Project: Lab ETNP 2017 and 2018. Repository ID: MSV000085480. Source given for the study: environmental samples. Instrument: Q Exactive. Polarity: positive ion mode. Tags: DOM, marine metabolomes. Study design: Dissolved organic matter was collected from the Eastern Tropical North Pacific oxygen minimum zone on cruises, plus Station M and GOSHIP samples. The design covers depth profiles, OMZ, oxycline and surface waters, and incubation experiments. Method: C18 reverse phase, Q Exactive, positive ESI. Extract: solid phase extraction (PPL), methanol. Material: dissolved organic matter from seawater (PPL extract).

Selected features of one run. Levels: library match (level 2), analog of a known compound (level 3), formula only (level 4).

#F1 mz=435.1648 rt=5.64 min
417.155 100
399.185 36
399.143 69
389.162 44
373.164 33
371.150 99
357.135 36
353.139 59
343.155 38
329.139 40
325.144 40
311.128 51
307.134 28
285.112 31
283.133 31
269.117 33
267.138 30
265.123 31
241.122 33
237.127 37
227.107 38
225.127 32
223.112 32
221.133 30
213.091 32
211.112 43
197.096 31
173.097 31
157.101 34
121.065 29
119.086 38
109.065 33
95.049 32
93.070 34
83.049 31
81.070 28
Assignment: Likely formula C22H26O9 ([M+H]+, ion C22H27O9+).
Annotated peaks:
- 417.155 C22H25O8+
- 399.143 C22H23O7+
- 373.164 C21H25O6+
- 371.150 C21H23O6+
- 357.135 C20H21O6+
- 353.139 C21H21O5+
- 343.155 C20H23O5+
- 329.139 C19H21O5+
- 325.144 C20H21O4+
- 311.128 C19H19O4+
- 307.134 C20H19O3+
- 285.112 C17H17O4+
- 283.133 C18H19O3+
- 269.117 C17H17O3+
- 267.138 C18H19O2+
- 265.123 C18H17O2+
- 241.122 C16H17O2+
- 237.127 C17H17O+
- 227.107 C15H15O2+
- 225.127 C16H17O+
- 223.112 C16H15O+
- 221.133 C17H17+
- 213.091 C14H13O2+
- 211.112 C15H15O+
- 197.096 C14H13O+
- 173.097 C12H13O+
- 157.101 C12H13+
- 121.065 C8H9O+
- 119.086 C9H11+
- 109.065 C7H9O+
- 95.049 C6H7O+
- 93.070 C7H9+
- 83.049 C5H7O+
- 81.070 C6H9+

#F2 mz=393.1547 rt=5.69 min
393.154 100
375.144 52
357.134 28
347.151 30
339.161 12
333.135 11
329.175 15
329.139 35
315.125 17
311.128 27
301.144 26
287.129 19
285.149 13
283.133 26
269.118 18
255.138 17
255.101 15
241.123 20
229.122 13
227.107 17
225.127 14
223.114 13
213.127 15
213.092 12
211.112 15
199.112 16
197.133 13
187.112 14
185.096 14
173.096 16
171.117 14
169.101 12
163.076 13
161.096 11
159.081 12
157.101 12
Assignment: Ion formula C20H25O8+; adduct and structure open.
Annotated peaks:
- 393.154 precursor
- 375.144 C20H23O7+
- 357.134 C20H21O6+
- 329.139 C19H21O5+
- 311.128 C19H19O4+
- 301.144 C18H21O4+
- 287.129 C17H19O4+
- 285.149 C18H21O3+
- 283.133 C18H19O3+
- 269.118 C17H17O3+
- 255.138 C17H19O2+
- 255.101 C16H15O3+
- 241.123 C16H17O2+
- 229.122 C15H17O2+
- 227.107 C15H15O2+
- 225.127 C16H17O+
- 213.127 C15H17O+
- 211.112 C15H15O+
- 199.112 C14H15O+
- 197.133 C15H17+
- 187.112 C13H15O+
- 185.096 C13H13O+
- 173.096 C12H13O+
- 171.117 C13H15+
- 169.101 C13H13+
- 163.076 C10H11O2+
- 161.096 C11H13O+
- 159.081 C11H11O+
- 157.101 C12H13+

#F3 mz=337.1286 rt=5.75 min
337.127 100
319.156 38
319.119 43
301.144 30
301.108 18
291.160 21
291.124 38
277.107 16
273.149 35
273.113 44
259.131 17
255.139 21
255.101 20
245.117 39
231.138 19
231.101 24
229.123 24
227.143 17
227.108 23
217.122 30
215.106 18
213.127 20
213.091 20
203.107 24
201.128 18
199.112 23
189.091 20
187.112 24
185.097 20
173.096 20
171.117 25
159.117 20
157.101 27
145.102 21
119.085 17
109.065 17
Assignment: Best ion formula, uncertain: C17H21O7+.
Annotated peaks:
- 337.127 precursor
- 319.119 C17H19O6+
- 301.108 C17H17O5+
- 291.124 C16H19O5+
- 277.107 C15H17O5+
- 273.113 C16H17O4+
- 255.101 C16H15O3+
- 245.117 C15H17O3+
- 231.138 C15H19O2+
- 231.101 C14H15O3+
- 229.123 C15H17O2+
- 227.108 C15H15O2+
- 217.122 C14H17O2+
- 215.106 C14H15O2+
- 213.127 C15H17O+
- 213.091 C14H13O2+
- 203.107 C13H15O2+
- 201.128 C14H17O+
- 199.112 C14H15O+
- 189.091 C12H13O2+
- 187.112 C13H15O+
- 185.097 C13H13O+
- 173.096 C12H13O+
- 171.117 C13H15+
- 159.117 C12H15+
- 157.101 C12H13+
- 145.102 C11H13+
- 119.085 C9H11+
- 109.065 C7H9O+

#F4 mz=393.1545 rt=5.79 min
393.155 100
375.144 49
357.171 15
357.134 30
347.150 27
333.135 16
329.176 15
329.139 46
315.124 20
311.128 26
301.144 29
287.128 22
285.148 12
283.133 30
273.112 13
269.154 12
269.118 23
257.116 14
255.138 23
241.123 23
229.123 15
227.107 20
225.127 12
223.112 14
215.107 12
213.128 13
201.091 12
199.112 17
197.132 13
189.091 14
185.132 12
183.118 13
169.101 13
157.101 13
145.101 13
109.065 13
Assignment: Ion formula C20H25O8+; adduct and structure open.
Annotated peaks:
- 393.155 precursor
- 375.144 C20H23O7+
- 357.134 C20H21O6+
- 347.150 C19H23O6+
- 329.139 C19H21O5+
- 315.124 C18H19O5+
- 311.128 C19H19O4+
- 301.144 C18H21O4+
- 287.128 C17H19O4+
- 285.148 C18H21O3+
- 283.133 C18H19O3+
- 273.112 C16H17O4+
- 269.154 C18H21O2+
- 269.118 C17H17O3+
- 255.138 C17H19O2+
- 241.123 C16H17O2+
- 229.123 C15H17O2+
- 227.107 C15H15O2+
- 225.127 C16H17O+
- 223.112 C16H15O+
- 215.107 C14H15O2+
- 213.128 C15H17O+
- 201.091 C13H13O2+
- 199.112 C14H15O+
- 197.132 C15H17+
- 189.091 C12H13O2+
- 185.132 C14H17+
- 183.118 C14H15+
- 169.101 C13H13+
- 157.101 C12H13+
- 145.101 C11H13+
- 109.065 C7H9O+

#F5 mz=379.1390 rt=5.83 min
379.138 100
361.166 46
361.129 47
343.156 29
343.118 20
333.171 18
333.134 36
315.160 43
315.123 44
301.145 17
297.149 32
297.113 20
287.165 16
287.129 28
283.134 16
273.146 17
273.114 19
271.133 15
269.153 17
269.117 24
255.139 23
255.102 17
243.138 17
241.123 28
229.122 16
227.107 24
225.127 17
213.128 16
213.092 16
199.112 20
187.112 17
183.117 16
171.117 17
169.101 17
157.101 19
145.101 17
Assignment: Ion formula C19H23O8+; adduct and structure open.
Annotated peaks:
- 379.138 precursor
- 361.129 C19H21O7+
- 343.118 C19H19O6+
- 333.134 C18H21O6+
- 315.123 C18H19O5+
- 301.145 C18H21O4+
- 297.113 C18H17O4+
- 287.129 C17H19O4+
- 283.134 C18H19O3+
- 271.133 C17H19O3+
- 269.117 C17H17O3+
- 255.139 C17H19O2+
- 255.102 C16H15O3+
- 243.138 C16H19O2+
- 241.123 C16H17O2+
- 229.122 C15H17O2+
- 227.107 C15H15O2+
- 225.127 C16H17O+
- 213.128 C15H17O+
- 213.092 C14H13O2+
- 199.112 C14H15O+
- 187.112 C13H15O+
- 183.117 C14H15+
- 171.117 C13H15+
- 169.101 C13H13+
- 157.101 C12H13+
- 145.101 C11H13+

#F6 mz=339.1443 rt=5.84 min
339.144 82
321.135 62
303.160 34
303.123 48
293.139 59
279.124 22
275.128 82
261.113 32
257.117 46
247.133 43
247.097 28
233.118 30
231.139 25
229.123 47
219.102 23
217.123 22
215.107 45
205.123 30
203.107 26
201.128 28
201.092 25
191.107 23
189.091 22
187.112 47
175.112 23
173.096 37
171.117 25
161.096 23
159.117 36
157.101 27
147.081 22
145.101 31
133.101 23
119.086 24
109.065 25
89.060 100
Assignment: Likely formula C17H22O7 ([M+H]+, ion C17H23O7+).
Annotated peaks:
- 339.144 precursor
- 303.123 C17H19O5+
- 293.139 C16H21O5+
- 279.124 C15H19O5+
- 275.128 C16H19O4+
- 261.113 C15H17O4+
- 257.117 C16H17O3+
- 247.133 C15H19O3+
- 247.097 C14H15O4+
- 233.118 C14H17O3+
- 231.139 C15H19O2+
- 229.123 C15H17O2+
- 219.102 C13H15O3+
- 217.123 C14H17O2+
- 215.107 C14H15O2+
- 205.123 C13H17O2+
- 203.107 C13H15O2+
- 201.128 C14H17O+
- 201.092 C13H13O2+
- 191.107 C12H15O2+
- 189.091 C12H13O2+
- 187.112 C13H15O+
- 175.112 C12H15O+
- 173.096 C12H13O+
- 171.117 C13H15+
- 161.096 C11H13O+
- 159.117 C12H15+
- 157.101 C12H13+
- 147.081 C10H11O+
- 145.101 C11H13+
- 133.101 C10H13+
- 119.086 C9H11+
- 109.065 C7H9O+
- 89.060 C4H9O2+

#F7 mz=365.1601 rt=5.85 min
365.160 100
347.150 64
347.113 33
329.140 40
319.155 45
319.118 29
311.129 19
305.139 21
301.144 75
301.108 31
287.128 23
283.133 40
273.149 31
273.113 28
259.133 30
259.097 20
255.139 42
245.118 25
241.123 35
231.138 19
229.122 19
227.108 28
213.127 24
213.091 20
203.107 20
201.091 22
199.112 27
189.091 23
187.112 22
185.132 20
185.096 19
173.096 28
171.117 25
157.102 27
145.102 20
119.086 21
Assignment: Likely formula C19H24O7 ([M+H]+, ion C19H25O7+).
Annotated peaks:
- 365.160 precursor
- 347.150 C19H23O6+
- 329.140 C19H21O5+
- 319.155 C18H23O5+
- 319.118 C17H19O6+
- 311.129 C19H19O4+
- 305.139 C17H21O5+
- 301.144 C18H21O4+
- 301.108 C17H17O5+
- 287.128 C17H19O4+
- 283.133 C18H19O3+
- 273.149 C17H21O3+
- 273.113 C16H17O4+
- 259.133 C16H19O3+
- 259.097 C15H15O4+
- 255.139 C17H19O2+
- 245.118 C15H17O3+
- 241.123 C16H17O2+
- 231.138 C15H19O2+
- 229.122 C15H17O2+
- 227.108 C15H15O2+
- 213.127 C15H17O+
- 213.091 C14H13O2+
- 203.107 C13H15O2+
- 201.091 C13H13O2+
- 199.112 C14H15O+
- 189.091 C12H13O2+
- 187.112 C13H15O+
- 185.132 C14H17+
- 185.096 C13H13O+
- 173.096 C12H13O+
- 171.117 C13H15+
- 157.102 C12H13+
- 145.102 C11H13+
- 119.086 C9H11+

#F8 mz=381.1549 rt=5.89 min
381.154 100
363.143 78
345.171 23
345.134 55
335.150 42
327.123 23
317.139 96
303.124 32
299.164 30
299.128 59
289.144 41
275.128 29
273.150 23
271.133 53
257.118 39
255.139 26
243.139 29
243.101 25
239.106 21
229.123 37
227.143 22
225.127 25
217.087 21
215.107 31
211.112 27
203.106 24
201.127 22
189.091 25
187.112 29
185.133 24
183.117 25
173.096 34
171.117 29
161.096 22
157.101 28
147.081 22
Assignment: Likely formula C19H24O8 ([M+H]+, ion C19H25O8+).
Annotated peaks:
- 381.154 precursor
- 345.134 C19H21O6+
- 335.150 C18H23O6+
- 327.123 C19H19O5+
- 317.139 C18H21O5+
- 303.124 C17H19O5+
- 299.128 C18H19O4+
- 289.144 C17H21O4+
- 275.128 C16H19O4+
- 271.133 C17H19O3+
- 257.118 C16H17O3+
- 255.139 C17H19O2+
- 243.139 C16H19O2+
- 243.101 C15H15O3+
- 239.106 C16H15O2+
- 229.123 C15H17O2+
- 227.143 C16H19O+
- 225.127 C16H17O+
- 217.087 C13H13O3+
- 215.107 C14H15O2+
- 211.112 C15H15O+
- 203.106 C13H15O2+
- 201.127 C14H17O+
- 189.091 C12H13O2+
- 187.112 C13H15O+
- 185.133 C14H17+
- 183.117 C14H15+
- 173.096 C12H13O+
- 171.117 C13H15+
- 161.096 C11H13O+
- 157.101 C12H13+
- 147.081 C10H11O+

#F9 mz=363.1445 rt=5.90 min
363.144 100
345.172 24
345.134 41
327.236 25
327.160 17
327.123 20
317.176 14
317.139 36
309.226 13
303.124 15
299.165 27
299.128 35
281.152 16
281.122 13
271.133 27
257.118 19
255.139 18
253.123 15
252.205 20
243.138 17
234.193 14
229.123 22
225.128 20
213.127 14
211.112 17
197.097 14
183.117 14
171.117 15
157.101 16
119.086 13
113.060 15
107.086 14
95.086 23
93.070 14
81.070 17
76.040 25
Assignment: Ion formula C19H23O7+; adduct and structure open. May be an in-source fragment.
Annotated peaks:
- 363.144 precursor
- 345.134 C19H21O6+
- 327.123 C19H19O5+
- 317.139 C18H21O5+
- 303.124 C17H19O5+
- 299.128 C18H19O4+
- 271.133 C17H19O3+
- 257.118 C16H17O3+
- 255.139 C17H19O2+
- 253.123 C17H17O2+
- 243.138 C16H19O2+
- 229.123 C15H17O2+
- 225.128 C16H17O+
- 213.127 C15H17O+
- 211.112 C15H15O+
- 197.097 C14H13O+
- 183.117 C14H15+
- 171.117 C13H15+
- 157.101 C12H13+
- 119.086 C9H11+
- 113.060 C6H9O2+
- 107.086 C8H11+
- 95.086 C7H11+
- 93.070 C7H9+
- 81.070 C6H9+

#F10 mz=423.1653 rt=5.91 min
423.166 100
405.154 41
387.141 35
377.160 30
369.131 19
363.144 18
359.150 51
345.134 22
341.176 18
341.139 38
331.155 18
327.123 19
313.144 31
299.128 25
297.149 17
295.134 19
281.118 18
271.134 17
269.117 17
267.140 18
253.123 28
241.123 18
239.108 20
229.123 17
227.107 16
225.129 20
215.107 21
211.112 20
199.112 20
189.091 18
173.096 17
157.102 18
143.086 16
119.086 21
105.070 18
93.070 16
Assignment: Likely formula C21H26O9 ([M+H]+, ion C21H27O9+). Likely class: Prenol lipids.
Annotated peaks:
- 423.166 precursor
- 405.154 C21H25O8+
- 377.160 C20H25O7+
- 363.144 C19H23O7+
- 359.150 C20H23O6+
- 345.134 C19H21O6+
- 341.139 C20H21O5+
- 331.155 C19H23O5+
- 327.123 C19H19O5+
- 313.144 C19H21O4+
- 299.128 C18H19O4+
- 297.149 C19H21O3+
- 295.134 C19H19O3+
- 281.118 C18H17O3+
- 271.134 C17H19O3+
- 269.117 C17H17O3+
- 253.123 C17H17O2+
- 241.123 C16H17O2+
- 229.123 C15H17O2+
- 227.107 C15H15O2+
- 225.129 C16H17O+
- 215.107 C14H15O2+
- 211.112 C15H15O+
- 199.112 C14H15O+
- 189.091 C12H13O2+
- 173.096 C12H13O+
- 157.102 C12H13+
- 143.086 C11H11+
- 119.086 C9H11+
- 105.070 C8H9+
- 93.070 C7H9+

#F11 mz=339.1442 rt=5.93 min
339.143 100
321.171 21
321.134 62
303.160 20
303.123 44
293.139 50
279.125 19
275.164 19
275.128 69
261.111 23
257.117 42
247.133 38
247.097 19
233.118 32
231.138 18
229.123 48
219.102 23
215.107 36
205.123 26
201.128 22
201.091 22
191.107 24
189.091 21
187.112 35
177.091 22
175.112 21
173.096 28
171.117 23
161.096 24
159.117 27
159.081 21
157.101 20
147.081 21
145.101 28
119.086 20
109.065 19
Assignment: Likely formula C17H22O7 ([M+H]+, ion C17H23O7+).
Annotated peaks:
- 339.143 precursor
- 321.134 C17H21O6+
- 303.123 C17H19O5+
- 293.139 C16H21O5+
- 275.128 C16H19O4+
- 257.117 C16H17O3+
- 247.133 C15H19O3+
- 247.097 C14H15O4+
- 233.118 C14H17O3+
- 231.138 C15H19O2+
- 229.123 C15H17O2+
- 219.102 C13H15O3+
- 215.107 C14H15O2+
- 205.123 C13H17O2+
- 201.128 C14H17O+
- 201.091 C13H13O2+
- 191.107 C12H15O2+
- 189.091 C12H13O2+
- 187.112 C13H15O+
- 177.091 C11H13O2+
- 175.112 C12H15O+
- 173.096 C12H13O+
- 171.117 C13H15+
- 161.096 C11H13O+
- 159.117 C12H15+
- 159.081 C11H11O+
- 157.101 C12H13+
- 147.081 C10H11O+
- 145.101 C11H13+
- 119.086 C9H11+
- 109.065 C7H9O+

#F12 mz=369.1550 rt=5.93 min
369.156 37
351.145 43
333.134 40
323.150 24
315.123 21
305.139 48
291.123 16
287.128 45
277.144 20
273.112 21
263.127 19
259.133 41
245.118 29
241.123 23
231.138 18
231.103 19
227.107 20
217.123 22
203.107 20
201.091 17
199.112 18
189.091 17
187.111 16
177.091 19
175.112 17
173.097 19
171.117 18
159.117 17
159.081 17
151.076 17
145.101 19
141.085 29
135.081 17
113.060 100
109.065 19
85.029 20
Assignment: Likely formula C18H24O8 ([M+H]+, ion C18H25O8+).
Annotated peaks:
- 369.156 precursor
- 351.145 C18H23O7+
- 333.134 C18H21O6+
- 323.150 C17H23O6+
- 315.123 C18H19O5+
- 305.139 C17H21O5+
- 291.123 C16H19O5+
- 287.128 C17H19O4+
- 277.144 C16H21O4+
- 273.112 C16H17O4+
- 263.127 C15H19O4+
- 259.133 C16H19O3+
- 245.118 C15H17O3+
- 241.123 C16H17O2+
- 231.138 C15H19O2+
- 231.103 C14H15O3+
- 227.107 C15H15O2+
- 217.123 C14H17O2+
- 203.107 C13H15O2+
- 201.091 C13H13O2+
- 199.112 C14H15O+
- 189.091 C12H13O2+
- 187.111 C13H15O+
- 177.091 C11H13O2+
- 175.112 C12H15O+
- 173.097 C12H13O+
- 171.117 C13H15+
- 159.117 C12H15+
- 159.081 C11H11O+
- 151.076 C9H11O2+
- 145.101 C11H13+
- 135.081 C9H11O+
- 113.060 C6H9O2+
- 109.065 C7H9O+
- 85.029 C4H5O2+

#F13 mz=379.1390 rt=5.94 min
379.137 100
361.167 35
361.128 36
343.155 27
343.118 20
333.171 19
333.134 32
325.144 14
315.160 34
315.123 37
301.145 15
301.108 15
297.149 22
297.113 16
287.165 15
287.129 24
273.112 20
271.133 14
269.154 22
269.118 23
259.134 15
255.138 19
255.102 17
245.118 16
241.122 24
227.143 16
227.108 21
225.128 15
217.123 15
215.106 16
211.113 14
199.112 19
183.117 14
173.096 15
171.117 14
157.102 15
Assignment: Ion formula C19H23O8+; adduct and structure open.
Annotated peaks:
- 379.137 precursor
- 361.128 C19H21O7+
- 343.118 C19H19O6+
- 333.134 C18H21O6+
- 315.123 C18H19O5+
- 301.145 C18H21O4+
- 301.108 C17H17O5+
- 297.113 C18H17O4+
- 287.129 C17H19O4+
- 273.112 C16H17O4+
- 271.133 C17H19O3+
- 269.118 C17H17O3+
- 259.134 C16H19O3+
- 255.138 C17H19O2+
- 255.102 C16H15O3+
- 245.118 C15H17O3+
- 241.122 C16H17O2+
- 227.143 C16H19O+
- 227.108 C15H15O2+
- 225.128 C16H17O+
- 217.123 C14H17O2+
- 215.106 C14H15O2+
- 211.113 C15H15O+
- 199.112 C14H15O+
- 183.117 C14H15+
- 173.096 C12H13O+
- 171.117 C13H15+
- 157.102 C12H13+

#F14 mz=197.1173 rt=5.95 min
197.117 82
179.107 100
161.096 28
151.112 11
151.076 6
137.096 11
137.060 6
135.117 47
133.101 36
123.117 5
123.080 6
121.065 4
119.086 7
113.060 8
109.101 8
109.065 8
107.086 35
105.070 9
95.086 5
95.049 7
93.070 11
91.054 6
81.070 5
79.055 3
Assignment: Putatively Loliolide (C11H16O3, [M+H]+): CC1(C)CC(O)CC2(C)OC(=O)C=C12. Compound class: Benzofurans.
Annotated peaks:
- 197.117 precursor
- 179.107 C11H15O2+
- 161.096 C11H13O+
- 151.112 C10H15O+
- 151.076 C9H11O2+
- 137.096 C9H13O+
- 137.060 C8H9O2+
- 135.117 C10H15+
- 133.101 C10H13+
- 123.117 C9H15+
- 123.080 C8H11O+
- 121.065 C8H9O+
- 119.086 C9H11+
- 113.060 C6H9O2+
- 109.101 C8H13+
- 109.065 C7H9O+
- 107.086 C8H11+
- 105.070 C8H9+
- 95.086 C7H11+
- 95.049 C6H7O+
- 93.070 C7H9+
- 91.054 C7H7+
- 81.070 C6H9+
- 79.055 C6H7+

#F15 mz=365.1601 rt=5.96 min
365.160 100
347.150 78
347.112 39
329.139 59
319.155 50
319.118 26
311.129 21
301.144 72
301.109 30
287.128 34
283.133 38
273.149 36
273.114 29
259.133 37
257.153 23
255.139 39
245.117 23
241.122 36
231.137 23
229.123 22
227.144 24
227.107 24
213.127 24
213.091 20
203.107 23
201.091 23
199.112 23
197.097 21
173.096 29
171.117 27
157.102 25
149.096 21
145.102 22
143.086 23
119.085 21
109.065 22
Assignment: Likely formula C19H24O7 ([M+H]+, ion C19H25O7+).
Annotated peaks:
- 365.160 precursor
- 347.150 C19H23O6+
- 329.139 C19H21O5+
- 319.155 C18H23O5+
- 319.118 C17H19O6+
- 311.129 C19H19O4+
- 301.144 C18H21O4+
- 287.128 C17H19O4+
- 283.133 C18H19O3+
- 273.149 C17H21O3+
- 259.133 C16H19O3+
- 257.153 C17H21O2+
- 255.139 C17H19O2+
- 245.117 C15H17O3+
- 241.122 C16H17O2+
- 229.123 C15H17O2+
- 227.144 C16H19O+
- 227.107 C15H15O2+
- 213.127 C15H17O+
- 213.091 C14H13O2+
- 203.107 C13H15O2+
- 201.091 C13H13O2+
- 199.112 C14H15O+
- 197.097 C14H13O+
- 173.096 C12H13O+
- 171.117 C13H15+
- 157.102 C12H13+
- 149.096 C10H13O+
- 145.102 C11H13+
- 143.086 C11H11+
- 119.085 C9H11+
- 109.065 C7H9O+

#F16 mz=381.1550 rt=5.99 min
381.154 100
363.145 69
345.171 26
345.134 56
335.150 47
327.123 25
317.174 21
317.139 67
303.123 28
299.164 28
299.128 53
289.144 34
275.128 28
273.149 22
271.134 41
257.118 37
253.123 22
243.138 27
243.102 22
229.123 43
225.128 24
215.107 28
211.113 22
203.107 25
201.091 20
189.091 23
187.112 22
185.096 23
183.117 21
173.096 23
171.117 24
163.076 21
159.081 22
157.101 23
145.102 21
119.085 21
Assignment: Likely formula C19H24O8 ([M+H]+, ion C19H25O8+).
Annotated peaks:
- 381.154 precursor
- 363.145 C19H23O7+
- 345.134 C19H21O6+
- 335.150 C18H23O6+
- 327.123 C19H19O5+
- 317.139 C18H21O5+
- 303.123 C17H19O5+
- 299.128 C18H19O4+
- 289.144 C17H21O4+
- 275.128 C16H19O4+
- 273.149 C17H21O3+
- 271.134 C17H19O3+
- 257.118 C16H17O3+
- 253.123 C17H17O2+
- 243.138 C16H19O2+
- 243.102 C15H15O3+
- 229.123 C15H17O2+
- 225.128 C16H17O+
- 215.107 C14H15O2+
- 211.113 C15H15O+
- 203.107 C13H15O2+
- 201.091 C13H13O2+
- 189.091 C12H13O2+
- 187.112 C13H15O+
- 185.096 C13H13O+
- 183.117 C14H15+
- 173.096 C12H13O+
- 171.117 C13H15+
- 163.076 C10H11O2+
- 159.081 C11H11O+
- 157.101 C12H13+
- 145.102 C11H13+
- 119.085 C9H11+

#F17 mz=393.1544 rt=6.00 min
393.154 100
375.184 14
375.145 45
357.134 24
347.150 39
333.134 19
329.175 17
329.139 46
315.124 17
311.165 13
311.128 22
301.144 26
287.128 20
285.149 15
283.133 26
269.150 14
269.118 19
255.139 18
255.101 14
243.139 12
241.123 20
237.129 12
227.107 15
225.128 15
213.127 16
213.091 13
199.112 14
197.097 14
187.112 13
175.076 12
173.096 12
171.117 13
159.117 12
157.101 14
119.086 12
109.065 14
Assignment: Ion formula C20H25O8+; adduct and structure open.
Annotated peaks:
- 393.154 precursor
- 375.145 C20H23O7+
- 357.134 C20H21O6+
- 347.150 C19H23O6+
- 333.134 C18H21O6+
- 329.139 C19H21O5+
- 315.124 C18H19O5+
- 311.128 C19H19O4+
- 301.144 C18H21O4+
- 287.128 C17H19O4+
- 285.149 C18H21O3+
- 283.133 C18H19O3+
- 269.118 C17H17O3+
- 255.139 C17H19O2+
- 255.101 C16H15O3+
- 243.139 C16H19O2+
- 241.123 C16H17O2+
- 227.107 C15H15O2+
- 225.128 C16H17O+
- 213.127 C15H17O+
- 213.091 C14H13O2+
- 199.112 C14H15O+
- 197.097 C14H13O+
- 187.112 C13H15O+
- 175.076 C11H11O2+
- 173.096 C12H13O+
- 171.117 C13H15+
- 159.117 C12H15+
- 157.101 C12H13+
- 119.086 C9H11+
- 109.065 C7H9O+

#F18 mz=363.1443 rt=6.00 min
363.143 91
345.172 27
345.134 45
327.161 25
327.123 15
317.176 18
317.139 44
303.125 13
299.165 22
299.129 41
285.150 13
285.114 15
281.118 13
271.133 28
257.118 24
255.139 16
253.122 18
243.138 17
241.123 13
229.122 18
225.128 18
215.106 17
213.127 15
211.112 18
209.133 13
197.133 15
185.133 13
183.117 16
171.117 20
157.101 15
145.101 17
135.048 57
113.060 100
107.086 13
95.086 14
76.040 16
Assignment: Ion formula C19H23O7+; adduct and structure open.
Annotated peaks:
- 363.143 precursor
- 345.134 C19H21O6+
- 327.123 C19H19O5+
- 317.139 C18H21O5+
- 299.129 C18H19O4+
- 285.150 C18H21O3+
- 281.118 C18H17O3+
- 271.133 C17H19O3+
- 257.118 C16H17O3+
- 255.139 C17H19O2+
- 253.122 C17H17O2+
- 243.138 C16H19O2+
- 241.123 C16H17O2+
- 229.122 C15H17O2+
- 225.128 C16H17O+
- 215.106 C14H15O2+
- 213.127 C15H17O+
- 211.112 C15H15O+
- 209.133 C16H17+
- 197.133 C15H17+
- 185.133 C14H17+
- 183.117 C14H15+
- 171.117 C13H15+
- 157.101 C12H13+
- 145.101 C11H13+
- 113.060 C6H9O2+
- 107.086 C8H11+
- 95.086 C7H11+
